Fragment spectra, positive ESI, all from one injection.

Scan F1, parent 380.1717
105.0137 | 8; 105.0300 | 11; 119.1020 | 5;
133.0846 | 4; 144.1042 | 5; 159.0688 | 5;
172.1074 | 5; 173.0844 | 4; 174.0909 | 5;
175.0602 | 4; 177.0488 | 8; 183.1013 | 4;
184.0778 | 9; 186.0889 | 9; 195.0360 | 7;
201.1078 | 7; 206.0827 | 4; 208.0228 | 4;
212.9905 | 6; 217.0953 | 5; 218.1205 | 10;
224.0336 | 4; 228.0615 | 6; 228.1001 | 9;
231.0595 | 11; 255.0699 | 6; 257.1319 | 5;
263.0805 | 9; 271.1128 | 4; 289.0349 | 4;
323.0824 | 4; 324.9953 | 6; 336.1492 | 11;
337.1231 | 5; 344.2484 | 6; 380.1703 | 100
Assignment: Ion C17H23FN5O4+; neutral C17H22FN5O4, RDBE 9; structure open. tR 1.6 min.
Assigned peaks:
  m/z 105.0300 C2H5N2O3+
  m/z 172.1074 C7H14N3O2+
  m/z 175.0602 C8H7N4O+
  m/z 184.0778 C9H11FNO2+ loss of C8H12N4O2
  m/z 201.1078 C14H14F+ loss of C3H9N5O4
  m/z 217.0953 C12H13N2O2+ loss of C5H10FN3O2
  m/z 224.0336 C10H7FNO4+ loss of C7H16N4
  m/z 263.0805 C13H12FN2O3+ loss of C4H11N3O
  m/z 380.1703 precursor

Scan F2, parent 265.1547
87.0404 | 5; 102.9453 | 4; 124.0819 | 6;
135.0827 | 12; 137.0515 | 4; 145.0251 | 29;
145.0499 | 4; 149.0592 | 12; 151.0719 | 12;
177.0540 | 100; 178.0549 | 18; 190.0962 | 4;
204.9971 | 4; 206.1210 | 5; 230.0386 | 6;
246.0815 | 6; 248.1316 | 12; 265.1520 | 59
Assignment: C14H21N2O3+; most likely C14H20N2O3 as [M+H]+. No structure assigned. Likely class: Cinnamic acids and derivatives. tR 1.4 min.
Assigned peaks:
  m/z 149.0592 C9H9O2+ loss of C5H12N2O
  m/z 177.0540 C10H9O3+ loss of C4H12N2
  m/z 265.1520 precursor
Ranked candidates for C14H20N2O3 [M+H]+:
  Feruloylputrescine, COc1cc(C=CC(=O)NCCCCN)ccc1O: 0.43
  COc1ccc(C=CC(=O)NCCCCN)cc1O: 0.07
  something else: 0.50

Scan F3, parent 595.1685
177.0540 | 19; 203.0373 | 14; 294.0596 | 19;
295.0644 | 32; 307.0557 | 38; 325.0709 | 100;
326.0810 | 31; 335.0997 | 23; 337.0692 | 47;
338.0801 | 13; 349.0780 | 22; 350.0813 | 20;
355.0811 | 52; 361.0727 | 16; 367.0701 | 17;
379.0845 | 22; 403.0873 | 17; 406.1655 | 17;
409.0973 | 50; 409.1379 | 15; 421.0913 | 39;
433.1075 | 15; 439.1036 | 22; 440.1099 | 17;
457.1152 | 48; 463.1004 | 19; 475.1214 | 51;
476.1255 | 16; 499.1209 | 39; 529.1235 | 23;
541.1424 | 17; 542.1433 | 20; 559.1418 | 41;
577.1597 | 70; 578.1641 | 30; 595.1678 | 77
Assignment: Composition C27H31O15+; not identified further. tR 1.6 min.
Assigned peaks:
  m/z 177.0540 C10H9O3+
  m/z 203.0373 C4H11O9+
  m/z 295.0644 C10H15O10+
  m/z 325.0709 C18H13O6+
  m/z 337.0692 C19H13O6+
  m/z 349.0780 C13H17O11+
  m/z 355.0811 C19H15O7+
  m/z 361.0727 C14H17O11+
  m/z 367.0701 C9H19O15+
  m/z 379.0845 C14H19O12+
  m/z 403.0873 C16H19O12+ loss of C11H12O3
  m/z 409.0973 C15H21O13+ loss of C12H10O2
  m/z 433.1075 C21H21O10+ loss of C6H10O5
  m/z 439.1036 C16H23O14+ loss of C11H8O
  m/z 463.1004 C25H19O9+ loss of C2H12O6
  m/z 475.1214 C23H23O11+ loss of C4H8O4
  m/z 499.1209 C25H23O11+ loss of C2H8O4
  m/z 559.1418 C27H27O13+ loss of 2 H2O
  m/z 595.1678 precursor

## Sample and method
Species: Citrus sinensis
Instrument: maXis 4G
Study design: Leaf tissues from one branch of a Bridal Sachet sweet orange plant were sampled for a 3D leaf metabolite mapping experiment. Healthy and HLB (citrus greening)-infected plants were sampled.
This injection: material: leaf; extract: ethanol (100%)
Data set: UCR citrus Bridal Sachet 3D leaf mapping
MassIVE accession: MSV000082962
